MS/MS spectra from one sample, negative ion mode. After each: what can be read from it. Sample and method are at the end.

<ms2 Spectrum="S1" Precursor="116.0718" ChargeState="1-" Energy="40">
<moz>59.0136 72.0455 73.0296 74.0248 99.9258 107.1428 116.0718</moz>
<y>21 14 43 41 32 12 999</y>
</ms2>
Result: Ion formula C5H10NO2-; adduct and structure open. (p = 1.00). Eluted at 2.6 min.
Annotated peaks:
- 59.0136 C2H3O2-
- 72.0455 C3H6NO-
- 73.0296 C3H5O2-
- 74.0248 C2H4NO2-
- 116.0718 precursor

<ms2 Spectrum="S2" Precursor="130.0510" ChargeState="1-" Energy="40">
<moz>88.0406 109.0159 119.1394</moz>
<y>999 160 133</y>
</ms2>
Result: Ion formula C5H8NO3-; adduct and structure open. (p = 0.95). Eluted at 2.7 min.
Annotated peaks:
- 88.0406 C3H6NO2-

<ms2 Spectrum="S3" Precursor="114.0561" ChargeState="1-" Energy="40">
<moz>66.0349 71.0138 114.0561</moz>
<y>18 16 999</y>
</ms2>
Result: Likely formula C5H9NO2 ([M-H]-, ion C5H8NO2-). (p = 0.99). Eluted at 2.8 min.
Chance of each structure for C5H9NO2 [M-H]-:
- Proline, O=C(O)C1CCCN1, p=14%
- 4-methylazetidine-2-carboxylic acid, CC1CC(C(=O)O)N1, p=11%
- 3-aminocyclobutane-1-carboxylic acid, NC1CC(C(=O)O)C1, p=8%
- 1-methylazetidine-2-carboxylic acid, CN1CCC1C(=O)O, p=4%
- 2-(ethenylamino)propanoic acid, C=CNC(C)C(=O)O, p=4%
- none of these, p=59%
Annotated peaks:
- 66.0349 C4H4N-
- 71.0138 C3H3O2-
- 114.0561 precursor

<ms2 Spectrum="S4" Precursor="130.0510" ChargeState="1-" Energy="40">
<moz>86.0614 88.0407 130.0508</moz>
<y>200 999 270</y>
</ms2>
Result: Ion formula C5H8NO3-; adduct and structure open. Class: Carboxylic acids and derivatives. (p = 1.00). Eluted at 2.9 min.
Annotated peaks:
- 86.0614 C4H8NO-
- 88.0407 C3H6NO2-
- 130.0508 precursor

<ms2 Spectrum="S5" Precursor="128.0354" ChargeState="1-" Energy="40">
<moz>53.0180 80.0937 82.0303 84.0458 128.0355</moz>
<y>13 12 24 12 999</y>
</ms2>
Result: Ion formula C5H6NO3-; adduct and structure open. (p = 1.00). Eluted at 3.0 min.
Annotated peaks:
- 82.0303 C4H4NO-
- 84.0458 C4H6NO-
- 128.0355 precursor

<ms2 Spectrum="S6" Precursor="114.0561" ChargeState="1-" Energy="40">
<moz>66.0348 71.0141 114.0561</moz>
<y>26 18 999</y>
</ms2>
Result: Likely formula C5H9NO2 ([M-H]-, ion C5H8NO2-). (p = 0.99). Eluted at 3.0 min.
Chance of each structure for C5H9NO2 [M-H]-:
- Proline, O=C(O)C1CCCN1, p=14%
- 4-methylazetidine-2-carboxylic acid, CC1CC(C(=O)O)N1, p=11%
- 3-aminocyclobutane-1-carboxylic acid, NC1CC(C(=O)O)C1, p=8%
- 1-methylazetidine-2-carboxylic acid, CN1CCC1C(=O)O, p=4%
- 2-(ethenylamino)propanoic acid, C=CNC(C)C(=O)O, p=4%
- none of these, p=59%
Annotated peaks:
- 66.0348 C4H4N-
- 71.0141 C3H3O2-
- 114.0561 precursor

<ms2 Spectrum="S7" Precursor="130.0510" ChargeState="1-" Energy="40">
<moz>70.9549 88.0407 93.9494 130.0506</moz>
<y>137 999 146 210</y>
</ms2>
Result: Ion formula C5H8NO3-; adduct and structure open. (p = 1.00). Eluted at 3.1 min.
Annotated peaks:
- 88.0407 C3H6NO2-
- 130.0506 precursor

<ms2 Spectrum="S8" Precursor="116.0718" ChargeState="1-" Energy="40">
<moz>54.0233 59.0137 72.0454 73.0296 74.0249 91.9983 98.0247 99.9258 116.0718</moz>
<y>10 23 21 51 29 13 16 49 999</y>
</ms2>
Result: Ion formula C5H10NO2-; adduct and structure open. Class: Carboxylic acids and derivatives. (p = 1.00). Eluted at 3.1 min.
Annotated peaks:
- 59.0137 C2H3O2-
- 72.0454 C3H6NO-
- 73.0296 C3H5O2-
- 74.0249 C2H4NO2-
- 116.0718 precursor

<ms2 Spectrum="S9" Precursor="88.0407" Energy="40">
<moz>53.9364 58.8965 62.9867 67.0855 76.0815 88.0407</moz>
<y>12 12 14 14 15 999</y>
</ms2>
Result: Not annotated. Eluted at 3.2 min.

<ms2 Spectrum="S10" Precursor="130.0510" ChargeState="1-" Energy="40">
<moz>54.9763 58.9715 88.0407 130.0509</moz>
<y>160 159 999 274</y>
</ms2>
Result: Ion formula C5H8NO3-; adduct and structure open. (p = 1.00). Eluted at 3.4 min.
Annotated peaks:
- 88.0407 C3H6NO2-
- 130.0509 precursor

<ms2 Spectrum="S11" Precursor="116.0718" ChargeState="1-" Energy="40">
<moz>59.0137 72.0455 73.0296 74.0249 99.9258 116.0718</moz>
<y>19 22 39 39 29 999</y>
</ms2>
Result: Ion formula C5H10NO2-; adduct and structure open. (p = 1.00). Eluted at 3.5 min.
Annotated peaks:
- 59.0137 C2H3O2-
- 72.0455 C3H6NO-
- 73.0296 C3H5O2-
- 74.0249 C2H4NO2-
- 116.0718 precursor

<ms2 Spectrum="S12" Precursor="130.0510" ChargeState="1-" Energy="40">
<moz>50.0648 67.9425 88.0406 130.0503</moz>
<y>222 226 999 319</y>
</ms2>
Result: Ion formula C5H8NO3-; adduct and structure open. (p = 0.92). Eluted at 3.6 min.
Annotated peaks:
- 88.0406 C3H6NO2-
- 130.0503 precursor

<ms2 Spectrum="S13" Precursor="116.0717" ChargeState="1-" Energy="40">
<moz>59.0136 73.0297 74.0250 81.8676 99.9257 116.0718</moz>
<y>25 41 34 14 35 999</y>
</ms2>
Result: Ion formula C5H10NO2-; adduct and structure open. (p = 1.00). Eluted at 3.7 min.
Annotated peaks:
- 59.0136 C2H3O2-
- 73.0297 C3H5O2-
- 74.0250 C2H4NO2-
- 116.0718 precursor

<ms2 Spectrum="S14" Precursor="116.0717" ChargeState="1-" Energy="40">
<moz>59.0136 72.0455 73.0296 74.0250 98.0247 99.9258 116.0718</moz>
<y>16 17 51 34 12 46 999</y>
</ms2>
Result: Ion formula C5H10NO2-; adduct and structure open. Class: Carboxylic acids and derivatives. (p = 1.00). Eluted at 3.9 min.
Annotated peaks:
- 59.0136 C2H3O2-
- 72.0455 C3H6NO-
- 73.0296 C3H5O2-
- 74.0250 C2H4NO2-
- 116.0718 precursor

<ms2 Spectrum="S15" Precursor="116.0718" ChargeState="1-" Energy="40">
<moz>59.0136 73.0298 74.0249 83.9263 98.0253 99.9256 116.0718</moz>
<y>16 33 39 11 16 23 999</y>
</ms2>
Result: Ion formula C5H10NO2-; adduct and structure open. Class: Carboxylic acids and derivatives. (p = 1.00). Eluted at 4.2 min.
Annotated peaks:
- 59.0136 C2H3O2-
- 73.0298 C3H5O2-
- 74.0249 C2H4NO2-
- 116.0718 precursor

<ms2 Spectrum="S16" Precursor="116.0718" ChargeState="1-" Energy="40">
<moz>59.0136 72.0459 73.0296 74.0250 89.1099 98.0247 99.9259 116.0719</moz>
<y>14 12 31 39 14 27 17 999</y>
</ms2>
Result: Ion formula C5H10NO2-; adduct and structure open. Class: Carboxylic acids and derivatives. (p = 1.00). Eluted at 4.4 min.
Annotated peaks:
- 59.0136 C2H3O2-
- 72.0459 C3H6NO-
- 73.0296 C3H5O2-
- 74.0250 C2H4NO2-
- 116.0719 precursor

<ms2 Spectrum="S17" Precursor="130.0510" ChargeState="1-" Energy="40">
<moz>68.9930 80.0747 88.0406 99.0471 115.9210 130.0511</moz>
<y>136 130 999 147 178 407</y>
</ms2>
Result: Ion formula C5H8NO3-; adduct and structure open. (p = 0.92). Eluted at 4.6 min.
Annotated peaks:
- 88.0406 C3H6NO2-
- 130.0511 precursor

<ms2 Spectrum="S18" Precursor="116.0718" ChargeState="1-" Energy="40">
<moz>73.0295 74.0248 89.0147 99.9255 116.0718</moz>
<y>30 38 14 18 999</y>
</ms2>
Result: Ion formula C5H10NO2-; adduct and structure open. (p = 0.95). Eluted at 4.6 min.
Annotated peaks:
- 73.0295 C3H5O2-
- 74.0248 C2H4NO2-
- 116.0718 precursor

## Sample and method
Species: Mus musculus
Mass spectrometer: Thermo Q Exactive Orbitrap
Study design: Tests whether myeloid arginase-1 activity drives arginine depletion in the pancreatic tumor microenvironment. Orthotopic pancreatic tumors were grown in myeloid Arg1 knockout mice versus floxed controls, or in mice given the arginase inhibitor CB-1158 versus vehicle. Amino acids in tumor interstitial fluid were measured.
This injection: genotype: myeloid Arg1 knockout (LysM-Cre; Arg1fl/fl); material: tumor interstitial fluid (pancreatic ductal adenocarcinoma); chromatography: HILIC; XBridge Amide (100 x 4.6mm,3.5um)
Study: HPLC-MS-MS analysis amino acid levels in PDAC IF samples upon arginase inhibition
